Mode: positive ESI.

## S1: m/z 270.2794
55.0187 85
57.0703 153 [C4H9+]
60.0445 999 [C2H6NO+]
61.0406 90
71.0877 157
129.0642 40
243.1936 47
-> Likely formula C17H35NO ([M+H]+, ion C17H36NO+). Confidence 0.95. Eluted at 347 s.
Ranked candidates for C17H35NO [M+H]+: N-pentadecylacetamide, CCCCCCCCCCCCCCCNC(C)=O 8% | Capsi-amide, CC(=O)NCCCCCCCCCCCCC(C)C 4% | none of these 88%

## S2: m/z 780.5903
184.0736 999 [C5H15NO4P+]
780.5905 303 [C45H83NO7P+ precursor]
-> Ion formula C45H83NO7P+; adduct and structure open. Confidence 0.99. Eluted at 372 s.

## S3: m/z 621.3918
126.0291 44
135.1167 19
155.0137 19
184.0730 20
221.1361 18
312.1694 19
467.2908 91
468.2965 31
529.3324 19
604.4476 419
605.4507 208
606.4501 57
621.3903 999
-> Not annotated. Eluted at 382 s.

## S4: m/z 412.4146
57.0335 78 [C3H5O+]
71.0847 64 [C5H11+]
72.0806 50 [C4H10N+]
73.0273 127 [C3H5O2+]
74.0595 999 [C3H8NO+]
75.0631 44
81.0708 51
89.0593 77
90.9774 61
99.1173 101 [C7H15+]
111.0808 109 [C7H11O+]
119.0854 705 [C9H11+]
120.0886 52
131.0004 68
133.0602 41
133.0854 95
135.0804 59
147.1154 189
283.1479 61
283.2373 40
355.2860 62
365.2110 42
366.3198 51
367.2122 52
394.4032 105 [C26H52NO+ (loss of H2O)]
397.3390 133
412.4160 271 [C26H54NO2+ precursor]
-> Best ion formula, uncertain: C26H54NO2+. Confidence 0.85. Eluted at 372 s.

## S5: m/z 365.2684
55.0177 65 [C3H3O+]
69.0683 145
81.0699 225 [C6H9+]
85.0651 71 [C5H9O+]
89.0593 200
95.0860 318 [C7H11+]
98.0598 224
107.0833 153
109.0665 197
109.1032 89
135.1163 355 [C10H15+]
144.0919 61
157.0851 100 [C8H13O3+]
161.1308 68
163.1131 129
181.1192 150
189.1614 157
191.1447 54
199.1175 56
213.1277 125
213.1639 206
225.1689 79
235.1336 159
236.1720 118
237.1595 84
249.1846 999 [C16H25O2+ (loss of C6H12O2)]
250.1847 276
261.1599 64
269.2289 150
271.0929 84
288.2362 65
333.2401 369 [C21H33O3+ (loss of CH4O)]
334.2392 85
335.1833 160
348.2597 87
365.2655 351 [C22H37O4+ precursor]
-> Ion formula C22H37O4+; adduct and structure open. Confidence 0.99. Eluted at 320 s.
Ranked candidates for C22H36O4 [M+H]+: 6-O-Acetylaustroinulin, C=CC(C)=CCC1C(C)(O)C(O)C(OC(C)=O)C2C(C)(C)CCCC21C 14% | CC(=O)OCC1(O)CC23CCC4C(C)(C)C(O)CCC4(C)C2CCC1C3 8% | none of these 78%

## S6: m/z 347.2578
55.0182 152 [C3H3O+]
55.0550 77 [C4H7+]
57.0688 44 [C4H9+]
69.0704 203 [C5H9+]
71.0489 131 [C4H7O+]
82.0751 71
89.0594 268
95.0863 95
107.0864 122
119.0849 174 [C9H11+]
133.0999 237 [C10H13+]
135.0807 999 [C9H11O+]
136.0828 109
138.0551 164
143.0861 96
146.0719 65
149.0980 201
155.0876 42
161.0962 87 [C11H13O+ (loss of C11H22O2)]
162.1021 106
169.1001 137 [C13H13+ (loss of C9H22O3)]
173.0958 110 [C12H13O+ (loss of C10H22O2)]
177.1275 201 [C12H17O+ (loss of C10H18O2)]
178.1277 58
198.1018 131
247.1813 119
-> Ion formula C22H35O3+; adduct and structure open. Confidence 0.98. Eluted at 332 s.

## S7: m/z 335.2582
55.0178 248 [C3H3O+]
55.0538 200 [C4H7+]
65.0377 56 [C5H5+]
67.0538 96 [C5H7+]
68.0567 83
69.0699 390 [C5H9+]
70.0742 66
71.0846 80 [C5H11+]
79.0535 121 [C6H7+]
81.0692 373 [C6H9+]
83.0860 52 [C6H11+]
85.0630 51
87.0795 47 [C5H11O+]
91.0533 116 [C7H7+]
93.0705 186 [C7H9+]
95.0489 291 [C6H7O+]
95.0849 342 [C7H11+]
96.0520 61
97.1015 57 [C7H13+]
105.0703 74 [C8H9+]
108.0886 60
109.0291 52
109.0646 999 [C7H9O+]
109.1000 50 [C8H13+]
110.0692 80
119.0826 42
121.0647 181 [C8H9O+]
122.1036 50
165.1292 49
-> Ion formula C21H35O3+; adduct and structure open. Confidence 1.00. Eluted at 389 s.

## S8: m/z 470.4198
57.0703 97 [C4H9+]
60.0812 141 [C3H10N+]
85.0282 948 [C4H5O2+]
85.1018 50 [C6H13+]
86.0352 55
123.1161 118 [C9H15+]
124.0800 38
167.1764 40
411.3435 87 [C25H47O4+ (loss of C3H9N)]
412.3447 51
470.4210 999 [C28H56NO4+ precursor]
-> Lipid: CAR 21:0 (C28H55NO4, [M+H]+). The spectrum gives chain length, not branching or attachment site. Eluted at 358 s.

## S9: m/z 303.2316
55.0537 163 [C4H7+]
57.0321 145
69.0689 163 [C5H9+]
79.0540 108 [C6H7+]
81.0689 117 [C6H9+]
83.0859 204 [C6H11+]
91.0534 158 [C7H7+]
93.0690 170 [C7H9+]
95.0852 186 [C7H11+]
97.0662 117
101.0590 138 [C5H9O2+]
105.0692 220 [C8H9+ (loss of C12H22O2)]
107.0845 411 [C8H11+ (loss of C12H20O2)]
109.0996 388
119.0851 178 [C9H11+ (loss of C11H20O2)]
121.1008 480 [C9H13+ (loss of C11H18O2)]
123.1151 208
131.0877 116
133.1013 999 [C10H13+ (loss of C10H18O2)]
147.1177 135
148.1185 126
149.0946 275
149.1327 141 [C11H17+ (loss of C9H14O2)]
169.0996 122
175.1483 178 [C13H19+ (loss of C7H12O2)]
176.1497 125
183.1163 108
190.1665 121
191.0122 126
193.1218 160 [C12H17O2+ (loss of C8H14)]
201.1267 132 [C14H17O+ (loss of C6H14O)]
212.2360 133
221.1537 212 [C14H21O2+ (loss of C6H10)]
267.2120 115
285.2180 167
303.2327 514 [C20H31O2+ precursor]
-> Ion formula C20H31O2+; adduct and structure open. Confidence 1.00. Eluted at 346 s.

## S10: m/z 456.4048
55.0552 62
57.0336 43 [C3H5O+]
57.0698 112 [C4H9+]
69.0700 58 [C5H9+]
70.0659 102
81.0700 189 [C6H9+]
85.0280 999 [C4H5O2+]
95.0859 65 [C7H11+]
119.0854 75 [C9H11+]
161.1190 65
207.0437 50
-> Ion formula C27H54NO4+; adduct and structure open. Likely class: Fatty Acyls. Confidence 1.00. Eluted at 332 s.

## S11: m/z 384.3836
55.0539 204 [C4H7+]
56.0505 491
74.0594 999
83.0851 511 [C6H11+]
85.1008 458 [C6H13+]
105.0682 236
107.0852 120 [C8H11+]
109.1004 482 [C8H13+]
119.0841 385
123.0422 59
125.0592 107
131.0847 211
175.0069 135
253.1938 245
-> Ion formula C24H50NO2+; adduct and structure open. Confidence 0.97. Eluted at 312 s.

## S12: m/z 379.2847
55.0531 78 [C4H7+]
57.0698 47 [C4H9+]
59.0491 54 [C3H7O+]
67.0542 59 [C5H7+]
69.0694 276 [C5H9+]
71.0484 73 [C4H7O+]
81.0693 159 [C6H9+]
83.0847 60 [C6H11+]
91.0535 58 [C7H7+]
93.0687 56 [C7H9+]
101.0962 91 [C6H13O+]
107.0849 192 [C8H11+]
119.0855 49 [C9H11+]
121.0993 64
135.1172 42 [C10H15+]
147.1175 136
165.0897 44 [C10H13O2+]
165.1268 42 [C11H17O+]
177.1268 176 [C12H17O+]
178.1290 62
179.1416 45 [C12H19O+]
181.1586 184 [C12H21O+ (loss of C11H18O3)]
195.1365 48 [C12H19O2+ (loss of C11H20O2)]
197.1523 150 [C12H21O2+ (loss of C11H18O2)]
198.1566 101
209.1538 97 [C13H21O2+ (loss of C10H18O2)]
263.1982 64 [C17H27O2+ (loss of C6H12O2)]
291.1947 180 [C18H27O3+ (loss of C5H12O)]
319.2620 45 [C21H35O2+ (loss of C2H4O2)]
323.2231 64
347.2577 999 [C22H35O3+ (loss of CH4O)]
348.2610 289
349.2621 77
351.2872 42 [C22H39O3+ (loss of CO)]
379.2855 97 [C23H39O4+ precursor]
-> Ion formula C23H39O4+; adduct and structure open. Confidence 0.96. Eluted at 342 s.

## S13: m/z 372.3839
56.0498 91 [C3H6N+]
57.0329 131 [C3H5O+]
57.0702 320 [C4H9+]
71.0852 129 [C5H11+]
74.0598 999 [C3H8NO+]
85.1013 83 [C6H13+]
-> Likely formula C23H49NO2 ([M+H]+, ion C23H50NO2+). Confidence 0.96. Eluted at 333 s.

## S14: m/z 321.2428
55.0538 213 [C4H7+]
67.0528 106
69.0689 209 [C5H9+]
71.0489 98 [C4H7O+]
81.0336 32 [C5H5O+]
81.0699 362 [C6H9+]
83.0836 117
90.0623 166
93.0715 148
95.0853 189 [C7H11+]
97.1012 308 [C7H13+]
107.0843 209 [C8H11+]
112.0813 99
123.0807 42 [C8H11O+ (loss of C12H22O2)]
133.1001 64 [C10H13+ (loss of C10H20O3)]
135.0798 138 [C9H11O+ (loss of C11H22O2)]
143.9803 60
149.1322 56 [C11H17+ (loss of C9H16O3)]
150.0989 29
151.1105 46 [C10H15O+ (loss of C10H18O2)]
157.0998 111 [C12H13+ (loss of C8H20O3)]
164.0707 109
173.0992 142
176.1120 64
177.8564 179
185.9085 49
188.9178 111
265.8740 202
275.2354 242 [C19H31O+ (loss of CH2O2)]
276.2436 151 [C19H32O+•]
278.1956 51
279.2286 103
289.1927 30
304.2329 55
321.2433 999 [C20H33O3+ precursor]
-> Ion formula C20H33O3+; adduct and structure open. Confidence 0.99. Eluted at 336 s.

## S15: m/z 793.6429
184.0733 999 [C5H15NO4P+]
185.0756 57
793.6403 208 [C43H90N2O8P+ precursor]
-> Likely formula C43H86NO8P ([M+NH4]+, ion C43H90N2O8P+). Confidence 0.92. Eluted at 371 s.

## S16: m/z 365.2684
55.0183 209 [C3H3O+]
57.0693 999 [C4H9+]
67.0529 178
73.0460 206
83.0484 213 [C5H7O+]
83.0857 118 [C6H11+]
91.0535 104 [C7H7+]
95.0373 169
95.0871 196
98.0688 153
108.0890 134
110.0717 246
117.0678 131
119.0853 176 [C9H11+]
121.1000 390 [C9H13+]
123.0801 186 [C8H11O+]
125.0964 203 [C8H13O+]
135.0796 250 [C9H11O+]
135.1172 208 [C10H15+]
137.0581 201
143.0864 126
151.0753 801 [C9H11O2+]
152.0822 993 [C9H12O2+•]
153.0233 214
153.0890 284
161.0958 122 [C11H13O+]
165.0903 243 [C10H13O2+]
179.1069 120 [C11H15O2+ (loss of C11H22O2)]
181.1227 257 [C11H17O2+ (loss of C11H20O2)]
194.1281 506
207.1337 104
235.1866 119
263.1977 157
347.2590 955 [C22H35O3+ (loss of H2O)]
348.2591 338
365.2678 498 [C22H37O4+ precursor]
-> Ion formula C22H37O4+; adduct and structure open. Confidence 0.98. Eluted at 351 s.

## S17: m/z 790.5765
72.0809 40 [C4H10N+]
73.0649 80 [C4H9O+]
89.0598 414
133.0858 281
134.0890 62
177.1114 310
184.0728 999 [C5H15NO4P+]
190.1190 41
222.1402 45
265.1640 77
397.2350 48
463.7305 40
591.3585 400
592.3622 166
790.5859 791
-> ether phosphatidylcholine; PC O-38:7; C46H80NO7P; [M+H]+. Eluted at 302 s.

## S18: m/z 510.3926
57.0702 304 [C4H9+]
60.0445 50
60.0817 83
71.0720 49
71.0856 153 [C5H11+]
75.0446 107 [C3H7O2+]
85.1007 175 [C6H13+]
86.0969 496 [C5H12N+]
88.0389 114
89.0598 136
98.9834 130
104.1068 999 [C5H14NO+]
105.1108 49
106.0492 109
124.9999 227 [C2H6O4P+]
133.0851 81
166.0629 143
184.0728 265 [C5H15NO4P+]
-> [M+H]+ of C26H56NO6P. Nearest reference: LPC O-18:0; the fit is partial. The spectrum gives chain length, not branching or attachment site. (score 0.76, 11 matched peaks). Eluted at 306 s.

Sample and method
Organism or sample type: Tunicata
Acquired on: 6545 Q-TOF LC/MS
Preparation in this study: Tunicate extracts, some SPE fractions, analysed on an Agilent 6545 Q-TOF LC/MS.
Method: Agilent 6545 Q-TOF LC/MS
Material: tunicate
Project: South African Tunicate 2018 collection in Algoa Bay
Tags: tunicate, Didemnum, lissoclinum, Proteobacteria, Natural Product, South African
